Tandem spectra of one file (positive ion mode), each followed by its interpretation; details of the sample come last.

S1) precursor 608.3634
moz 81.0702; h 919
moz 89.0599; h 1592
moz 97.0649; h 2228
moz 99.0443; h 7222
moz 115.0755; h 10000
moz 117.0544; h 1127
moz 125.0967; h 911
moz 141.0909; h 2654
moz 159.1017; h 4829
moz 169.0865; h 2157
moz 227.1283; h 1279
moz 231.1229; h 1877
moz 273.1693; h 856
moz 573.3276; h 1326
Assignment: Likely formula C29H50O12 ([M+NH4]+, ion C29H54NO12+). (p = 0.92). Eluted at 5.1 min.
Peak formulas, by exact mass: 81.0702 = C6H9+ | 89.0599 = C4H9O2+ | 97.0649 = C6H9O+ | 99.0443 = C5H7O2+ | 115.0755 = C6H11O2+ | 117.0544 = C5H9O3+ | 125.0967 = C8H13O+ | 141.0909 = C8H13O2+ | 159.1017 = C8H15O3+ | 169.0865 = C9H13O3+ | 227.1283 = C12H19O4+ | 231.1229 = C11H19O5+ | 273.1693 = C14H25O5+ | 573.3276 = C29H49O11+

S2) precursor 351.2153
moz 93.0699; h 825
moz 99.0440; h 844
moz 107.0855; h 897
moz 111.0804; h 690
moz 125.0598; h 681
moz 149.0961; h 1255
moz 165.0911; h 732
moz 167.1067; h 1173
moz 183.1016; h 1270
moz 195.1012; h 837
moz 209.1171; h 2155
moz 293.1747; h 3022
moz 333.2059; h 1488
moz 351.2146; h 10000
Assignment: Unassigned. Eluted at 3.9 min.

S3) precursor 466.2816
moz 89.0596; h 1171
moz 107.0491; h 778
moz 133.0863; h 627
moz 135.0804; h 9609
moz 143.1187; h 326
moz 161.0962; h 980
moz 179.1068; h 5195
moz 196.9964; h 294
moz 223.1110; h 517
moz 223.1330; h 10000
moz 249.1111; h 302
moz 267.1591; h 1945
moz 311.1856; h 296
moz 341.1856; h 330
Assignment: Likely formula C25H36O7 ([M+NH4]+, ion C25H40NO7+). (p = 0.99). Eluted at 4.5 min.
Peak formulas, by exact mass: 107.0491 = C7H7O+ | 135.0804 = C9H11O+ | 161.0962 = C11H13O+ | 179.1068 = C11H15O2+ | 223.1110 = C16H15O+ | 223.1330 = C13H19O3+ | 267.1591 = C15H23O4+
Chance of each structure for C25H36O7 [M+NH4]+: 0.21 CC(C)(c1ccc(OCCOCCO)cc1)c1ccc(OCCOCCOCCO)cc1 (in silico) | 0.79 something else

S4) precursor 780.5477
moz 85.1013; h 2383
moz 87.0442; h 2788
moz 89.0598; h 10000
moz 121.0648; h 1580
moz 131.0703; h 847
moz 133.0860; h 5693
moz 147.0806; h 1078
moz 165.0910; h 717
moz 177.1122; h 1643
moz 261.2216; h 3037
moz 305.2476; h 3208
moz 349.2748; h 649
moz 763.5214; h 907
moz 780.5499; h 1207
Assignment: Likely formula C40H74O13 ([M+NH4]+, ion C40H78NO13+). (p = 0.90). Eluted at 6.5 min.
Peak formulas, by exact mass: 85.1013 = C6H13+ | 87.0442 = C4H7O2+ | 89.0598 = C4H9O2+ | 121.0648 = C8H9O+ | 131.0703 = C6H11O3+ | 133.0860 = C6H13O3+ | 147.0806 = C10H11O+ | 165.0910 = C10H13O2+ | 177.1122 = C8H17O4+ | 261.2216 = C18H29O+ | 305.2476 = C20H33O2+ | 349.2748 = C22H37O3+ | 763.5214 = C40H75O13+ | 780.5499 = C40H78NO13+ precursor
Chance of each structure for C40H74O13 [M+NH4]+: 0.13 CCCCCCCCCCc1ccc(OCCOCCOCCOCCOCCOCCOCCOCCOCCOCCOCCOCCO)cc1 (in silico) | 0.87 something else

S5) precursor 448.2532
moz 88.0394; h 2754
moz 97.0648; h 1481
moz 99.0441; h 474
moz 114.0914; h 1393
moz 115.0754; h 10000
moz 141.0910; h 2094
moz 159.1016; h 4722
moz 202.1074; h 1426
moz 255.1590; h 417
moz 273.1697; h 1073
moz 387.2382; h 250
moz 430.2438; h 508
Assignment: Formula only (level 4): ion C21H38NO9+; adduct uncertain. Eluted at 4.4 min.
Peak formulas, by exact mass: 88.0394 = C3H6NO2+ | 97.0648 = C6H9O+ | 99.0441 = C5H7O2+ | 114.0914 = C6H12NO+ | 115.0754 = C6H11O2+ | 141.0910 = C8H13O2+ | 159.1016 = C8H15O3+ | 202.1074 = C9H16NO4+ | 255.1590 = C14H23O4+ | 273.1697 = C14H25O5+ | 430.2438 = C21H36NO8+

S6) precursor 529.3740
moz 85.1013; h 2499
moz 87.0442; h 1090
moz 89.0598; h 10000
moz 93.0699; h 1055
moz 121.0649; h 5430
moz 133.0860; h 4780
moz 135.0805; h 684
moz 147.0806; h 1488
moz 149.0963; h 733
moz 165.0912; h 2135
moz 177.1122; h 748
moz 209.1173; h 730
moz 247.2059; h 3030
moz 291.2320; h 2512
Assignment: Ion formula C29H53O8+; adduct and structure open. (p = 0.99). Eluted at 6.4 min.
Peak formulas, by exact mass: 85.1013 = C6H13+ | 87.0442 = C4H7O2+ | 93.0699 = C7H9+ | 121.0649 = C8H9O+ | 135.0805 = C9H11O+ | 147.0806 = C10H11O+ | 149.0963 = C10H13O+ | 165.0912 = C10H13O2+ | 209.1173 = C12H17O3+ | 247.2059 = C17H27O+ | 291.2320 = C19H31O2+

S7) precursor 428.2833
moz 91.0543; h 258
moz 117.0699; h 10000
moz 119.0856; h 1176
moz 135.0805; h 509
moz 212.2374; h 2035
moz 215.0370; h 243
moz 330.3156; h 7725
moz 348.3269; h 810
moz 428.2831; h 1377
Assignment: Best formula C23H41NO4S as [M+H]+; not identified further. Eluted at 5.2 min.
Peak formulas, by exact mass: 117.0699 = C9H9+ | 119.0856 = C9H11+ | 135.0805 = C9H11O+ | 212.2374 = C14H30N+ | 330.3156 = C23H40N+ | 348.3269 = C23H42NO+ | 428.2831 = C23H42NO4S+ precursor

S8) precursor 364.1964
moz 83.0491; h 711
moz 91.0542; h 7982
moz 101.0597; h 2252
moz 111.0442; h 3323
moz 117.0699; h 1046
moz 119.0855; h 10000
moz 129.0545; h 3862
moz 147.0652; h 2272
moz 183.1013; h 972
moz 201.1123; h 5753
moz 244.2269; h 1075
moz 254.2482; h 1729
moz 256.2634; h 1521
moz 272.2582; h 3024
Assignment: Likely formula C16H26O8 ([M+NH4]+, ion C16H30NO8+). (p = 0.96). Eluted at 3.7 min.
Peak formulas, by exact mass: 83.0491 = C5H7O+ | 91.0542 = C7H7+ | 101.0597 = C5H9O2+ | 111.0442 = C6H7O2+ | 117.0699 = C9H9+ | 119.0855 = C9H11+ | 129.0545 = C6H9O3+ | 147.0652 = C6H11O4+ | 183.1013 = C10H15O3+ | 201.1123 = C10H17O4+
Chance of each structure for C16H26O8 [M+NH4]+: 0.35 6-[4-(5-carboxypentanoyloxy)butoxy]-6-oxohexanoic acid, O=C(O)CCCCC(=O)OCCCCOC(=O)CCCCC(=O)O | 0.07 6-[3-(5-carboxypentanoyloxy)butoxy]-6-oxohexanoic acid, CC(CCOC(=O)CCCCC(=O)O)OC(=O)CCCCC(=O)O | 0.58 something else

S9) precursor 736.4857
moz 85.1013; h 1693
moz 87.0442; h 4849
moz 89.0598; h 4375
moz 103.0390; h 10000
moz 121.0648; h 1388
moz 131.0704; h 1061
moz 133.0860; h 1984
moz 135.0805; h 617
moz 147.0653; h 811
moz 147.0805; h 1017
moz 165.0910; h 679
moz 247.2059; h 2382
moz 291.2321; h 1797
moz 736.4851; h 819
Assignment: Likely formula C37H66O13 ([M+NH4]+, ion C37H70NO13+). Likely class: Phenol ethers. (p = 0.97). Eluted at 6.4 min.
Peak formulas, by exact mass: 85.1013 = C6H13+ | 87.0442 = C4H7O2+ | 89.0598 = C4H9O2+ | 103.0390 = C4H7O3+ | 121.0648 = C8H9O+ | 131.0704 = C6H11O3+ | 133.0860 = C6H13O3+ | 135.0805 = C9H11O+ | 147.0653 = C6H11O4+ | 147.0805 = C10H11O+ | 165.0910 = C10H13O2+ | 247.2059 = C17H27O+ | 291.2321 = C19H31O2+ | 736.4851 = C37H70NO13+ precursor
Chance of each structure for C37H66O13 [M+NH4]+: 0.45 CCCCCCCCCc1ccc(OCCOCCOCCOCCOCCOCCOCCOCCOCCOCCOCC(=O)O)cc1 | 0.07 CCC(C)CCC(CC)c1ccc(OCCOCCOCCOCCOCCOCCOCCOCCOCCOCCOCC(=O)O)cc1 | 0.48 something else

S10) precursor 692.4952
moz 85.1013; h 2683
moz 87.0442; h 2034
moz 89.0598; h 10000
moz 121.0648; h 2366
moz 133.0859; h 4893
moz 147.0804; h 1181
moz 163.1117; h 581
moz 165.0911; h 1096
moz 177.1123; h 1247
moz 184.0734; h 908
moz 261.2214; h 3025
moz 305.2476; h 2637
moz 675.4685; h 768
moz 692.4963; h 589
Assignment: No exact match. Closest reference: Nonoxynol-9, CCCCCCCCCc1ccc(OCCOCCOCCOCCOCCOCCOCCOCCOCCO)cc1 ([M+NH4]+ 634.4525), shifted by +58.0419 (+C3H6O). That gives C36H66O11 ([M+NH4]+). The link is tentative. Eluted at 6.5 min.
Peak formulas, by exact mass: 85.1013 = C6H13+ | 87.0442 = C4H7O2+ | 89.0598 = C4H9O2+ | 121.0648 = C8H9O+ | 133.0859 = C6H13O3+ | 147.0804 = C10H11O+ | 163.1117 = C11H15O+ | 165.0911 = C10H13O2+ | 177.1123 = C8H17O4+ | 305.2476 = C20H33O2+ | 675.4685 = C36H67O11+ | 692.4963 = C36H70NO11+ precursor

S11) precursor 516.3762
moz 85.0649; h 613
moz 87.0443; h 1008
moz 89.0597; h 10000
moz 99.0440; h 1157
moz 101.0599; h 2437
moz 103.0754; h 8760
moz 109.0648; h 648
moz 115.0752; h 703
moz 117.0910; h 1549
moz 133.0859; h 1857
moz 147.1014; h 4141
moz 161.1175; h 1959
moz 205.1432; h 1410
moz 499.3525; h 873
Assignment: Likely formula C24H50O10 ([M+NH4]+, ion C24H54NO10+). (p = 0.97). Eluted at 3.8 min.
Peak formulas, by exact mass: 85.0649 = C5H9O+ | 87.0443 = C4H7O2+ | 89.0597 = C4H9O2+ | 99.0440 = C5H7O2+ | 101.0599 = C5H9O2+ | 103.0754 = C5H11O2+ | 109.0648 = C7H9O+ | 115.0752 = C6H11O2+ | 117.0910 = C6H13O2+ | 133.0859 = C6H13O3+ | 147.1014 = C7H15O3+ | 161.1175 = C8H17O3+ | 205.1432 = C10H21O4+

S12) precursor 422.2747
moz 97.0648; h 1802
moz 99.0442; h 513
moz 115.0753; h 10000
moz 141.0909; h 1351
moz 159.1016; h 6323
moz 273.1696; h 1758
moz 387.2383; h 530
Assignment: Likely formula C20H36O8 ([M+NH4]+, ion C20H40NO8+). (p = 0.95). Eluted at 4.2 min.
Peak formulas, by exact mass: 97.0648 = C6H9O+ | 99.0442 = C5H7O2+ | 115.0753 = C6H11O2+ | 141.0909 = C8H13O2+ | 159.1016 = C8H15O3+ | 273.1696 = C14H25O5+ | 387.2383 = C20H35O7+
Chance of each structure for C20H36O8 [M+NH4]+: 0.14 O=C(CCCCCOC(=O)CCCCCOC(=O)CCCCCO)OCCO | 0.05 O=C(CCCCCO)OCCCCCC(=O)OCCOC(=O)CCCCCO (in silico) | 0.81 something else

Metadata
Study organism: Homo sapiens
Acquired on: Q Exactive
Preparation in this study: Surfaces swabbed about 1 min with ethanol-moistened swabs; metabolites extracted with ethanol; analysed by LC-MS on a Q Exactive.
Setting: house
Extract: ethanol
Material: surface swab
Title: Homechem LCMS data
